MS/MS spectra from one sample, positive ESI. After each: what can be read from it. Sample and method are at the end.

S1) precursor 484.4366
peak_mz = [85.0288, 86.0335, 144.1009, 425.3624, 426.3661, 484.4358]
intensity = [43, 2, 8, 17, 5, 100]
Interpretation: Fragments are those of a acylcarnitine. Mass fits CAR 22:0, C29H57NO4, as [M+H]+. Eluted at 567 s.
Peak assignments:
85.0288 = C4H5O2+
144.1009 = C7H14NO2+
425.3624 = C26H49O4+ (C3H9N lost)
484.4358 = C29H58NO4+ (precursor)

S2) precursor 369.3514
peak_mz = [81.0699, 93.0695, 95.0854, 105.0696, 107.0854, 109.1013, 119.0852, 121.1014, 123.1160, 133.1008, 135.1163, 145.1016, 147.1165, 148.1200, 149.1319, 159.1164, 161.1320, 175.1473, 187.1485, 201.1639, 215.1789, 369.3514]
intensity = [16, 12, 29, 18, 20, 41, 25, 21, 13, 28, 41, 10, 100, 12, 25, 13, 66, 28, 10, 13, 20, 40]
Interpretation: The ion is C27H45+. Class: Steroids and steroid derivatives. (p = 1.00). Eluted at 662 s.
Peak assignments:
81.0699 = C6H9+
93.0695 = C7H9+
95.0854 = C7H11+
105.0696 = C8H9+
107.0854 = C8H11+
109.1013 = C8H13+
119.0852 = C9H11+
121.1014 = C9H13+
123.1160 = C9H15+
133.1008 = C10H13+
135.1163 = C10H15+
145.1016 = C11H13+
147.1165 = C11H15+
149.1319 = C11H17+
159.1164 = C12H15+
161.1320 = C12H17+
175.1473 = C13H19+
187.1485 = C14H19+
201.1639 = C15H21+
215.1789 = C16H23+
369.3514 = C27H45+ (precursor)

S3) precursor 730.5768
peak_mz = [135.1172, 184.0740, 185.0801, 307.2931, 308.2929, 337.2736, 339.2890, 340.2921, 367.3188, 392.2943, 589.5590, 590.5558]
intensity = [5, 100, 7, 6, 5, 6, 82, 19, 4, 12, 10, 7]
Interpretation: The ion is C41H81NO7P+. Class: Glycerophospholipids. (p = 0.99). Eluted at 476 s.
Peak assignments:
135.1172 = C10H15+
184.0740 = C5H15NO4P+
308.2929 = C20H38NO+
337.2736 = C21H37O3+
339.2890 = C21H39O3+
367.3188 = C23H43O3+
392.2943 = C27H38NO+

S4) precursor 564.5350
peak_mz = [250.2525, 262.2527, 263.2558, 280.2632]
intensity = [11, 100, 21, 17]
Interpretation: Likely formula C36H69NO3 ([M+H]+, ion C36H70NO3+). Class: Sphingolipids. (p = 0.95). Eluted at 686 s.
Peak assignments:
250.2525 = C17H32N+
262.2527 = C18H32N+
280.2632 = C18H34NO+

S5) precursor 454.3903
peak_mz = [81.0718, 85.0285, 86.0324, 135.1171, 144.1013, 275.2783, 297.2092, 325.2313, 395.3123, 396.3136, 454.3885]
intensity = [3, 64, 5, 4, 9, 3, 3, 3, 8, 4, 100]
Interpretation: Fragments are those of a acylcarnitine. Mass fits CAR 20:1, C27H51NO4, as [M+H]+. Eluted at 491 s.
Peak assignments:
85.0285 = C4H5O2+
135.1171 = C10H15+
144.1013 = C7H14NO2+
454.3885 = C27H52NO4+ (precursor)

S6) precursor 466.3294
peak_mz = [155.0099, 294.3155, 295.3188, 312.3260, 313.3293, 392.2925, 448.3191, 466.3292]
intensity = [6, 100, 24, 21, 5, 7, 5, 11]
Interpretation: The ion is C23H49NO6P+. (p = 1.00). Eluted at 466 s.
Peak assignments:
155.0099 = C3H8O5P+
294.3155 = C20H40N+
312.3260 = C20H42NO+
392.2925 = C20H43NO4P+ (C3H6O2 lost)
448.3191 = C23H47NO5P+ (H2O lost)
466.3292 = C23H49NO6P+ (precursor)

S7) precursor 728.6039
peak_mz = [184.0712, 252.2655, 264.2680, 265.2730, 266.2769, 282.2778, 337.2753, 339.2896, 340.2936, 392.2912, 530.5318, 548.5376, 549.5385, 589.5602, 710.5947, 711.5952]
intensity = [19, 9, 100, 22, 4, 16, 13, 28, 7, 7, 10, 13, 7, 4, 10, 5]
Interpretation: Fragments are those of a hexosylceramide. Mass fits HexCer 18:1;O2/18:0, C42H81NO8, as [M+H]+. Eluted at 662 s.
Peak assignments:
264.2680 = C18H34N+
282.2778 = C18H36NO+
337.2753 = C24H35N+•
339.2896 = C21H39O3+
548.5376 = C36H70NO2+
549.5385 = C40H69+
710.5947 = C42H80NO7+ (H2O lost)

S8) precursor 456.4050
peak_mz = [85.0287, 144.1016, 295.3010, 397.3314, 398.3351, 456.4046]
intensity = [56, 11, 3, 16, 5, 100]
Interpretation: Level 3: CAR 20:0 | C27H53NO4 | [M+H]+. Eluted at 522 s.
Peak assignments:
85.0287 = C4H5O2+
144.1016 = C7H14NO2+
397.3314 = C24H45O4+ (C3H9N lost)
456.4046 = C27H54NO4+ (precursor)

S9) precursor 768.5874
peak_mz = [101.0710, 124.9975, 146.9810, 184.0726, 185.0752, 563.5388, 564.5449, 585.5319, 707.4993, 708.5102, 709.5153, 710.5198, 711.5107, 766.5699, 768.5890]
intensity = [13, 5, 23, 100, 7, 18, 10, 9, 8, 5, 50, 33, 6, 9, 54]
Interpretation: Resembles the [M+Na]+ spectrum of PC 36:1 (m/z 810.5983); the precursor differs by -C2H2O. Likely C42H84NO7P, observed as [M+Na]+. The link is tentative. Eluted at 717 s.
Peak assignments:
146.9810 = C2H5NaO4P+
709.5153 = C39H75NaO7P+ (C3H9N lost)
768.5890 = C42H84NNaO7P+ (precursor)

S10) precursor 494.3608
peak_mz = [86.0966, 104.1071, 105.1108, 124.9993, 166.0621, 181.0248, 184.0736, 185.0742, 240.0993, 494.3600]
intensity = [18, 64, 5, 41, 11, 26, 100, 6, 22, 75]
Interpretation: Likely formula C25H52NO6P ([M+H]+, ion C25H53NO6P+). Class: Glycerophospholipids. (p = 0.99). Eluted at 451 s.
Peak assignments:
86.0966 = C5H12N+
104.1071 = C5H14NO+
124.9993 = C2H6O4P+
166.0621 = C5H13NO3P+
181.0248 = C5H10O5P+
184.0736 = C5H15NO4P+
240.0993 = C8H19NO5P+
494.3600 = C25H53NO6P+ (precursor)

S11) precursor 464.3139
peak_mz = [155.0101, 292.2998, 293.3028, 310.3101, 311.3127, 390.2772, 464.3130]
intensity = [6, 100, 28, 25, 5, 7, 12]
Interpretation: Likely formula C23H46NO6P ([M+H]+, ion C23H47NO6P+). Class: Glycerophospholipids. (p = 0.99). Eluted at 438 s.
Structure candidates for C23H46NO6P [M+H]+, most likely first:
CCCCCC=CCC=CCCCCCCCCNCCOP(=O)(O)OCC(O)CO (in silico): 14%
none of these: 86%
Peak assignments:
155.0101 = C3H8O5P+
292.2998 = C20H38N+
310.3101 = C20H40NO+
390.2772 = C20H41NO4P+ (C3H6O2 lost)
464.3130 = C23H47NO6P+ (precursor)

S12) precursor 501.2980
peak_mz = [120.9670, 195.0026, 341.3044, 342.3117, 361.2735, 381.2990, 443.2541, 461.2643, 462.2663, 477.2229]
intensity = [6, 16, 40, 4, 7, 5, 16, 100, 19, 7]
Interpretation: Not annotated. Eluted at 455 s.

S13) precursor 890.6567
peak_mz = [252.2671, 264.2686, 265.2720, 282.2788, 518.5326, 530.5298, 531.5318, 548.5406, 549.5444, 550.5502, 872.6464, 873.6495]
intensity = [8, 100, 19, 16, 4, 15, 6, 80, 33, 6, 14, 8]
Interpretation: Likely formula C48H91NO13 ([M+H]+, ion C48H92NO13+). Class: Sphingolipids. (p = 0.99). Eluted at 641 s.
Peak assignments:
252.2671 = C17H34N+
264.2686 = C18H34N+
282.2788 = C18H36NO+
530.5298 = C36H68NO+
548.5406 = C36H70NO2+
872.6464 = C48H90NO12+ (H2O lost)

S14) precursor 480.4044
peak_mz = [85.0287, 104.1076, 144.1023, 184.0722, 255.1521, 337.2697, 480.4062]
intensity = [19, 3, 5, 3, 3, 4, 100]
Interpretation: The ion is C29H54NO4+. Class: Fatty Acyls. (p = 0.98). Eluted at 499 s.
Peak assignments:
85.0287 = C4H5O2+
104.1076 = C5H14NO+
144.1023 = C7H14NO2+
184.0722 = C9H12O4+•
480.4062 = C29H54NO4+ (precursor)

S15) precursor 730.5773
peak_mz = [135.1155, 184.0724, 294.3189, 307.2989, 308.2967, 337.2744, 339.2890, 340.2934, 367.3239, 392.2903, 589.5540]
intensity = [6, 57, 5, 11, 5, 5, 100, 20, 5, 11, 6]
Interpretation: The ion is C41H81NO7P+. Class: Glycerophospholipids. (p = 0.99). Eluted at 502 s.
Peak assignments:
184.0724 = C5H15NO4P+
307.2989 = C21H39O+
337.2744 = C21H37O3+
339.2890 = C21H39O3+
392.2903 = C20H43NO4P+
589.5540 = C39H73O3+

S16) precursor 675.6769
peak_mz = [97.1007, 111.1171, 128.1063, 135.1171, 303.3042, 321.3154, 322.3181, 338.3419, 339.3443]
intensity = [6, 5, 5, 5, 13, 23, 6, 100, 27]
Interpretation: The ion is C44H87N2O2+. Class: Fatty Acyls. (p = 1.00). Eluted at 584 s.
Peak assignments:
97.1007 = C7H13+
111.1171 = C8H15+
128.1063 = C7H14NO+
135.1171 = C10H15+
303.3042 = C22H39+
321.3154 = C22H41O+
338.3419 = C22H44NO+

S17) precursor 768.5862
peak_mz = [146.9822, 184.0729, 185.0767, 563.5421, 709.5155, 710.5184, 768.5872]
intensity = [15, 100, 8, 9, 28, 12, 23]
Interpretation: Ion C42H84NNaO7P+; neutral C42H84NO7P, RDBE 2; structure open. Eluted at 677 s.
Peak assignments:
146.9822 = C2H5NaO4P+
709.5155 = C39H75NaO7P+ (C3H9N lost)
768.5872 = C42H84NNaO7P+ (precursor)

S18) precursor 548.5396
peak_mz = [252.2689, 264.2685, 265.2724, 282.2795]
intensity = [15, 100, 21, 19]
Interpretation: [M+H-H2O]+ of Cer 18:1;O2/18:0, C36H71NO3 (rule-based lipid annotation). Eluted at 726 s.
Peak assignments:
252.2689 = C17H34N+
264.2685 = C18H34N+
282.2795 = C18H36NO+

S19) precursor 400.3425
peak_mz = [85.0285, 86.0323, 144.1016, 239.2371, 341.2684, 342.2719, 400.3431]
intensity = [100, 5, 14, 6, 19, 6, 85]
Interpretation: The ion is C23H46NO4+. (p = 1.00). Eluted at 445 s.
Peak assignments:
85.0285 = C4H5O2+
144.1016 = C7H14NO2+
239.2371 = C16H31O+
341.2684 = C20H37O4+ (C3H9N lost)
400.3431 = C23H46NO4+ (precursor)

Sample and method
Source given for the study: food metagenome
Instrument: maXis
Method: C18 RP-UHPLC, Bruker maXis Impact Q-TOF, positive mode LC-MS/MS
Material: food and beverage
Extract: ethanol
Project: Global Foodomics dataset 3500
Tags: food
Accession: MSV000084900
